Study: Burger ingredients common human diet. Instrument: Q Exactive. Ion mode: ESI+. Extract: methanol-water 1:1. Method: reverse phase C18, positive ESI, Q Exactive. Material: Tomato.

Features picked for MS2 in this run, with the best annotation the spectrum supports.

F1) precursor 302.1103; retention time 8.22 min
70.040:100
109.045:6 C7H6F+ fluorobenzyl
123.024:13 C7H4FO+
233.078:7 C14H11F2O+ (piece *CC(O)(c1ccc(F)cc1)c1ccccc1F)
302.110:16 C16H14F2N3O+ precursor
Annotation: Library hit: flutriafol; C16H13F2N3O; [M+H]+; OC(Cn1cncn1)(c1ccc(F)cc1)c1ccccc1F.

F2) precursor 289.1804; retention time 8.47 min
69.070:22 C5H9+
81.070:32 C6H9+
83.086:22 C6H11+
95.086:28 C7H11+
97.102:25 C7H13+
119.086:21 C9H11+
135.117:18 C10H15+
147.081:57 C10H11O+
235.205:25
289.180:100 C18H25O3+ precursor
Annotation: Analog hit: FA 18:3;O2 | [M+H-H2O]+ | delta -4.0313 | -H4. Ion formula C18H25O3+. The scaffold is a hypothesis.

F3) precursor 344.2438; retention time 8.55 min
67.055:75 C5H7+
81.034:62 C5H5O+
83.086:36 C6H11+
91.054:27 C7H7+
95.086:40 C7H11+
109.101:100 C8H13+
119.086:35 C9H11+
136.112:35 C9H14N+
155.107:36 C9H15O2+
173.117:39 C9H17O3+
Annotation: Ion formula C18H34NO5+; adduct and structure open. This ion alone may not settle the call. (p = 0.92)

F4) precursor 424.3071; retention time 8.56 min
71.086:2 C5H11+
84.044:4 C4H6NO+
138.128:31 C9H16N+
264.195:2 C16H26NO2+
277.215:2
292.227:8 C18H30NO2+
310.238:5 C18H32NO3+
378.300:9 C23H40NO3+ loss of CH2O2
406.296:10 C24H40NO4+ loss of H2O
424.306:100 C24H42NO5+ precursor
Annotation: Ion formula C24H42NO5+; adduct and structure open. (p = 0.98)

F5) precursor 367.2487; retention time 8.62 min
81.070:14 C6H9+
95.086:15 C7H11+
107.086:28 C8H11+
125.096:17 C8H13O+
133.101:15 C10H13+
145.101:14 C11H13+
149.096:25 C10H13O+
189.112:14
275.201:100 C18H27O2+ loss of C3H8O3
367.249:51 C21H35O5+ precursor
Annotation: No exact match. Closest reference: FA 18:2;O3 ([M+H-H2O]+ 311.2217), shifted by +56.0262 (+C3H4O). Ion formula C21H35O5+. The link is tentative.

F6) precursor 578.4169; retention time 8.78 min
69.070:11 C5H9+
81.045:11 C4H5N2+
124.087:26 C6H10N3+
125.071:40 C6H9N2O+
139.112:11 C9H15O+
250.193:74 C16H26O2+•
434.303:11 C24H40N3O4+
452.314:21
560.408:29 C32H54N3O5+ loss of H2O
578.418:100 C32H56N3O6+ precursor
Annotation: Tentative composition C32H56N3O6+. (p = 0.59)

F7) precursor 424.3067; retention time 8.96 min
83.086:1 C6H11+
138.128:21 C9H16N+
245.047:1
292.227:9 C18H30NO2+
310.238:4 C18H32NO3+
365.141:1
378.301:10 C23H40NO3+ loss of CH2O2
396.312:1 C23H42NO4+ loss of CO
406.296:9 C24H40NO4+ loss of H2O
424.306:100 C24H42NO5+ precursor
Annotation: Ion formula C24H42NO5+; adduct and structure open. (p = 0.98)

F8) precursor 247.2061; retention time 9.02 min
67.055:9 C5H7+
71.086:20 C5H11+
91.054:8 C7H7+
99.081:14 C6H11O+
109.101:9 C8H13+
133.101:39 C10H13+
151.112:8 C10H15O+ loss of C7H12
159.117:8 C12H15+ loss of C5H12O
229.195:24 C17H25+ loss of H2O
247.206:100 C17H27O+ precursor
Annotation: Ion formula C17H27O+; adduct and structure open. (p = 1.00)

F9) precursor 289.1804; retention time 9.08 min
67.055:12 C5H7+
97.101:11 C7H13+
109.065:12 C7H9O+
109.101:14 C8H13+
135.080:17 C9H11O+
159.081:100 C11H11O+
185.096:15 C13H13O+
253.159:19 C18H21O+ loss of 2 H2O
271.170:25 C18H23O2+ loss of H2O
289.180:88 C18H25O3+ precursor
Annotation: Ion formula C18H25O3+; adduct and structure open. (p = 1.00)

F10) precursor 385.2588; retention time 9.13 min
71.086:43 C5H11+
95.086:50 C7H11+
109.101:35 C8H13+
137.096:29 C9H13O+
151.112:46 C10H15O+
155.107:66 C9H15O2+
275.201:45 C18H27O2+
293.211:100 C18H29O3+ loss of C3H8O3
367.248:36 C21H35O5+ loss of H2O
385.258:35 C21H37O6+ precursor
Annotation: Ion formula C21H37O6+; adduct and structure open. (p = 0.92)

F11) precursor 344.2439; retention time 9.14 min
55.055:42 C4H7+
71.050:49 C4H7O+
81.070:45 C6H9+
93.070:53 C7H9+
95.086:36 C7H11+
107.086:37 C8H11+
121.101:74
139.112:100 C9H15O+
290.212:66 C18H28NO2+ loss of 3 H2O
294.215:39
Annotation: Tentative composition C18H34NO5+. This ion alone may not settle the call. (p = 0.81)

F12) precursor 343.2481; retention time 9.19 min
71.086:58 C5H11+
97.101:11 C7H13+
99.081:55 C6H11O+
109.101:17 C8H13+
125.096:15 C8H13O+
139.112:41 C9H15O+
155.107:24 C9H15O2+
173.118:32 C9H17O3+
275.201:11 C18H27O2+ loss of CH8O3
293.211:100 C18H29O3+ loss of CH6O2
Annotation: Likely formula C19H34O5 ([M+H]+, ion C19H35O5+). Likely class: Fatty Acyls. (p = 0.94)
